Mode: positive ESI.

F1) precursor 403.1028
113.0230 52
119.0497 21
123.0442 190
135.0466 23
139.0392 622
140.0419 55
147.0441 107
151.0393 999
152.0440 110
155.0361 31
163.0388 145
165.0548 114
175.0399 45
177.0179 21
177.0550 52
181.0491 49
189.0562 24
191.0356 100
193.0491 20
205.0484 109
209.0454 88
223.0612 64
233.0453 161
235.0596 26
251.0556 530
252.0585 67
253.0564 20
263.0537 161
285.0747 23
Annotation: Ion C20H19O9+, likely [M+H]+ of C20H18O9; structure open. RT 2.9 min.
Annotated peaks: 113.0230: C5H5O3+; 123.0442: C7H7O2+; 139.0392: C7H7O3+; 147.0441: C9H7O2+; 151.0393: C8H7O3+; 163.0388: C9H7O3+; 165.0548: C9H9O3+; 175.0399: C10H7O3+; 177.0550: C10H9O3+; 181.0491: C9H9O4+; 191.0356: C10H7O4+; 209.0454: C10H9O5+; 223.0612: C11H11O5+; 233.0453: C12H9O5+; 251.0556: C12H11O6+
Candidates for C20H18O9 [M+H]+, with the chance of each: 15% O=C1COC(Cc2c(O)cc(O)c3c2OC(c2ccc(O)c(O)c2)C(O)C3)=C1O; 10% O=C1COC(Cc2c(O)cc3c(c2O)CC(O)C(c2ccc(O)c(O)c2)O3)=C1O; 75% other

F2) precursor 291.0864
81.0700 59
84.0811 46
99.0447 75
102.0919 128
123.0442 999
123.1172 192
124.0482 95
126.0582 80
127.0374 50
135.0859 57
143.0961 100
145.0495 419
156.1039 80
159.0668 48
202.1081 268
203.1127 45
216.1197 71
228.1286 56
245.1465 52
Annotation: Ion C15H15O6+, likely [M+H]+ of C15H14O6; structure open. RT 3.2 min.
Annotated peaks: 81.0700: C6H9+; 99.0447: C5H7O2+; 123.0442: C7H7O2+; 145.0495: C6H9O4+
Candidates for C15H14O6 [M+H]+, with the chance of each: 11% 3-Hydroxyphloretin, O=C(CCc1ccc(O)c(O)c1)c1c(O)cc(O)cc1O; 89% other

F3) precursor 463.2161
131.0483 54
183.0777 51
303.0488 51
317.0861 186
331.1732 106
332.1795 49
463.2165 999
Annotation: Ion C19H36NaO11+, likely [M+Na]+ of C19H36O11; structure open. Likely class: Fatty Acyls. RT 3.3 min.
Annotated peaks: 317.0861: C11H18NaO9+; 331.1732: C14H28NaO7+; 463.2165: C19H36NaO11+ (precursor)

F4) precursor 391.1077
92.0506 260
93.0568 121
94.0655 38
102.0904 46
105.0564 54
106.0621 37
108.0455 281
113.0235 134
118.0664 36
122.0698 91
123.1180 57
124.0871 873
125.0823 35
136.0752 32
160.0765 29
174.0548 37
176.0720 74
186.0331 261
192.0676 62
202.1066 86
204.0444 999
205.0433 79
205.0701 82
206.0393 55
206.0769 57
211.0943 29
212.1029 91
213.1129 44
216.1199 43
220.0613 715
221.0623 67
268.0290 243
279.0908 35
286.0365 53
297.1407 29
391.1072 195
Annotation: Ion C17H19N4O5S+, likely [M+H]+ of C17H18N4O5S; structure open. Likely class: Benzene and substituted derivatives. RT 3.3 min.
Annotated peaks: 92.0506: C6H6N+; 108.0455: C6H6NO+; 113.0235: C5H5O3+; 123.1180: C9H15+; 124.0871: C6H10N3+; 176.0720: C10H10NO2+; 186.0331: C6H8N3O2S+; 205.0433: C10H9N2OS+; 206.0393: C9H8N3OS+; 206.0769: C6H12N3O5+; 212.1029: C9H14N3O3+; 220.0613: C11H10NO4+; 268.0290: C11H10NO5S+; 391.1072: C17H19N4O5S+ (precursor)

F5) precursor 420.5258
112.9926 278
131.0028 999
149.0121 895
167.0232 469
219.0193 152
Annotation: Unassigned. RT 4.7 min.

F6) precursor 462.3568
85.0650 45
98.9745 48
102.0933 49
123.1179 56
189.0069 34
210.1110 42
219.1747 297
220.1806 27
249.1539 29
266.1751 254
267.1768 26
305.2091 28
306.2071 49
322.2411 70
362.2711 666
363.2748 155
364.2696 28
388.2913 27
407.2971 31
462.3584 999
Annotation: Ion C28H48NO4+, likely [M+H]+ of C28H47NO4; structure open. RT 5.4 min.
Annotated peaks: 85.0650: C5H9O+; 123.1179: C9H15+; 219.1747: C15H23O+; 266.1751: C15H24NO3+; 306.2071: C18H28NO3+; 362.2711: C22H36NO3+; 462.3584: C28H48NO4+ (precursor)
Candidates for C28H47NO4 [M+H]+, with the chance of each: 21% CC(C)(C)c1cc(CCC(=O)OCCN2C(C)(C)CC(O)CC2(C)C)cc(C(C)(C)C)c1O (in silico); 4% CC(C)(C)c1cc(CCC(=O)OC2CC(C)(C)N(CCO)C(C)(C)C2)cc(C(C)(C)C)c1O; 4% CCCCc1cc(CCC(=O)OCCN2C(C)(C)CC(O)CC2(C)C)cc(CCCC)c1O; 71% other

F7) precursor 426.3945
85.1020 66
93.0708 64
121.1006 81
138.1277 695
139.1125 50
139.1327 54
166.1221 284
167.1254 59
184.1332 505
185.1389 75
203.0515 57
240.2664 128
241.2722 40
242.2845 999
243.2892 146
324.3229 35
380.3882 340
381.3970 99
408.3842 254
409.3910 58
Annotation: Ion C26H52NO3+, likely [M+H]+ of C26H51NO3; structure open. Likely class: Fatty Acyls. RT 8.7 min.
Annotated peaks: 85.1020: C6H13+; 93.0708: C7H9+; 121.1006: C9H13+; 138.1277: C9H16N+; 139.1125: C9H15O+; 166.1221: C10H16NO+; 184.1332: C10H18NO2+; 242.2845: C16H36N+; 380.3882: C25H50NO+ (CH2O2 lost); 408.3842: C26H50NO2+ (H2O lost)
Candidates for C26H51NO3 [M+H]+, with the chance of each: 18% CCCCCCCCCCCCCCCCNC(=O)CCCCCCCCC(=O)O (in silico); 82% other

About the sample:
Source given for the study: food metagenome
Acquired on: maXis
Extract: ethanol
Material: food and beverage
Method: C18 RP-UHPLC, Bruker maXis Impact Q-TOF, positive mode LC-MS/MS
Project: Global Foodomics dataset 3500
MassIVE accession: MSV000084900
